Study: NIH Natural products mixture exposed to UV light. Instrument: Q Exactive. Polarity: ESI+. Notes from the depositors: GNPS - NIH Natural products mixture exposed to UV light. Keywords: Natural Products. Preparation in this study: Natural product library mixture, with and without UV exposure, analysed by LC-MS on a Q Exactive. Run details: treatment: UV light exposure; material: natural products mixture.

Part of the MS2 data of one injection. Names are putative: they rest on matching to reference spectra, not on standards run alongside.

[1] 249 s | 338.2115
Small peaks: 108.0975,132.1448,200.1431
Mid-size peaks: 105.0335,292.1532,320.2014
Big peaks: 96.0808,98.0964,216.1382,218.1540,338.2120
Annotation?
Main product ions: 320.2014 C22H26NO+, 218.1540 C14H20NO+, 216.1382 C14H18NO+, 105.0335 C7H5O+, 98.0964 C6H12N+, 96.0808 C6H10N+. lobeline, C22H27NO2, [M+H]+, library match (level 2). SMILES CN1C(CC(=O)c2ccccc2)CCCC1CC(O)c1ccccc1

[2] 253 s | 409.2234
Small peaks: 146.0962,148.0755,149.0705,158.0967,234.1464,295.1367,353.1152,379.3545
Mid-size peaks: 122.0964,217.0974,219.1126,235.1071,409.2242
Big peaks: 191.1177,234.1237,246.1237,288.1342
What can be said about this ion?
Fragments: 288.1342 C15H18N3O3+, 246.1237 C13H16N3O2+, 234.1237 C12H16N3O2+, 191.1177 C11H15N2O+. Likely formula C23H28N4O3 ([M+H]+, ion C23H29N4O3+). (p = 1.00).
Chance of each structure for C23H28N4O3 [M+H]+: Cc1ccc(NC(=O)CCNC(=O)N2CC3CC(C2)c2cccc(=O)n2C3)c(C)c1 (0.06) | Cc1ccc(C)c(NC(=O)CCNC(=O)N2CC3CC(C2)c2cccc(=O)n2C3)c1 (0.04) | something else (0.90)

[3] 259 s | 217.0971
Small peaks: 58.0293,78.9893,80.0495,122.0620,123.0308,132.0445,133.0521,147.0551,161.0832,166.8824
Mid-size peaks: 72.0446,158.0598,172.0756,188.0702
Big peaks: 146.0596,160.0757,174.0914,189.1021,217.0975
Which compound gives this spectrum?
Ion formula C12H13N2O2+; adduct and structure open. May be an in-source fragment. (p = 1.00)

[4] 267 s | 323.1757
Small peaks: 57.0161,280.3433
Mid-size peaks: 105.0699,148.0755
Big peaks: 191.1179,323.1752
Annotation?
Peaks explained: 191.1179 C11H15N2O+, 148.0755 C9H10NO+, 105.0699 C8H9+. O=C(CCc1ccccc1)N1CC2CC(C1)c1cccc(=O)n1C2 or a close isomer (C20H22N2O2, [M+H]+). Class: Lupin alkaloids. (p = 0.90).
Chance of each structure for C20H22N2O2 [M+H]+: O=C(CCc1ccccc1)N1CC2CC(C1)c1cccc(=O)n1C2 (0.41) | something else (0.59)

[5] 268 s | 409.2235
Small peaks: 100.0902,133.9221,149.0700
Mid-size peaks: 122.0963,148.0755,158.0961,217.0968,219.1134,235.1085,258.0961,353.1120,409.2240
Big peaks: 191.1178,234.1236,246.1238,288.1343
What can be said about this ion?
Likely formula C23H28N4O3 ([M+H]+, ion C23H29N4O3+). (p = 1.00).
Chance of each structure for C23H28N4O3 [M+H]+: Cc1ccc(NC(=O)CCNC(=O)N2CC3CC(C2)c2cccc(=O)n2C3)c(C)c1 (0.06) | Cc1ccc(C)c(NC(=O)CCNC(=O)N2CC3CC(C2)c2cccc(=O)n2C3)c1 (0.04) | something else (0.90)

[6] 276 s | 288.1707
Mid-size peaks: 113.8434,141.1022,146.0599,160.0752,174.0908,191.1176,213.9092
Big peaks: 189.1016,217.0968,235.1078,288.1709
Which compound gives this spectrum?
Peaks explained: 217.0968 C12H13N2O2+, 189.1016 C11H13N2O+, 174.0908 C11H12NO+, 160.0752 C10H10NO+, 146.0599 C9H8NO+, 141.1022 C7H13N2O+. Likely formula C16H21N3O2 ([M+H]+, ion C16H22N3O2+). Class: Lupin alkaloids. (p = 0.98).
Chance of each structure for C16H21N3O2 [M+H]+: O=C(NC1CCC1)N1CC2CC(C1)c1cccc(=O)n1C2 (in silico) (0.17) | something else (0.83)

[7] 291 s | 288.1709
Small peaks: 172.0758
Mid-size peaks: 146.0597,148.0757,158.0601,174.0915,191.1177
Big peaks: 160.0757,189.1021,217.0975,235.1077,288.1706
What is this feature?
Peaks explained: 217.0975 C12H13N2O2+, 189.1021 C11H13N2O+, 160.0757 C10H10NO+. Ion formula C16H22N3O2+; adduct and structure open. (p = 0.99)

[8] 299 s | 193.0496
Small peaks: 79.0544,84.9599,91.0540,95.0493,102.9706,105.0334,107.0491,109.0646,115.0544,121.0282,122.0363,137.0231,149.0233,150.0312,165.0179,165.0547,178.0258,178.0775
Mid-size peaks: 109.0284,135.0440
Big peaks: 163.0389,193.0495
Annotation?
Fragment formulas: 163.0389 C9H7O3+, 135.0440 C8H7O2+. Ion formula C10H9O4+; adduct and structure open. (p = 1.00)

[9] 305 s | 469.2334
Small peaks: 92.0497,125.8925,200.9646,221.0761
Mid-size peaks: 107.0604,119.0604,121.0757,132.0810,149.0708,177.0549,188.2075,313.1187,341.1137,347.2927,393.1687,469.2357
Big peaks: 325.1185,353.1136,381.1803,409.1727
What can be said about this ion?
Fragments: 381.1803 C22H25N2O4+, 353.1136 C19H17N2O5+, 325.1185 C18H17N2O4+, 149.0708 C8H9N2O+. Ion formula C26H33N2O6+; adduct and structure open. (p = 0.94)

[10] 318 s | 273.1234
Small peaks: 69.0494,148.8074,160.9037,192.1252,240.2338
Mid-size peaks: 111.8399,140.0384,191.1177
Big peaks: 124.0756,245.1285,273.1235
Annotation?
Peaks explained: 245.1285 C14H17N2O2+, 191.1177 C11H15N2O+, 124.0756 C7H10NO+. Ion formula probably C15H17N2O3+. (p = 0.88)

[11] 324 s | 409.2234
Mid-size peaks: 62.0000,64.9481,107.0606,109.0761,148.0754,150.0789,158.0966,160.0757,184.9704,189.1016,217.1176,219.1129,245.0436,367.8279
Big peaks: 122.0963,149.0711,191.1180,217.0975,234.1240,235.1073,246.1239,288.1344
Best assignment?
Fragment formulas: 288.1344 C15H18N3O3+, 246.1239 C13H16N3O2+, 234.1240 C12H16N3O2+, 217.0975 C12H13N2O2+, 191.1180 C11H15N2O+, 122.0963 C8H12N+. C23H28N4O3, [M+H]+: c1(=O)cccc2n1CC1CC2CN(C(=O)NCCC(=O)Nc2cc(C)cc(C)c2)C1 or an isomer (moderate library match). The spectrum does not separate it from Cc1ccc(NC(=O)CCNC(=O)N2CC3CC(C2)c2cccc(=O)n2C3)c(C)c1.

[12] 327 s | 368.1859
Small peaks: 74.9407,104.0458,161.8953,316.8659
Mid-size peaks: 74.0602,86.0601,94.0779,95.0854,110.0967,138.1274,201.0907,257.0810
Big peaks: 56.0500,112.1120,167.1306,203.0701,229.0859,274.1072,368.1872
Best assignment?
Fragments: 274.1072 C15H16NO4+, 229.0859 C14H13O3+, 203.0701 C12H11O3+, 112.1120 C7H14N+. Ion formula C22H26NO4+; adduct and structure open. (p = 0.97)
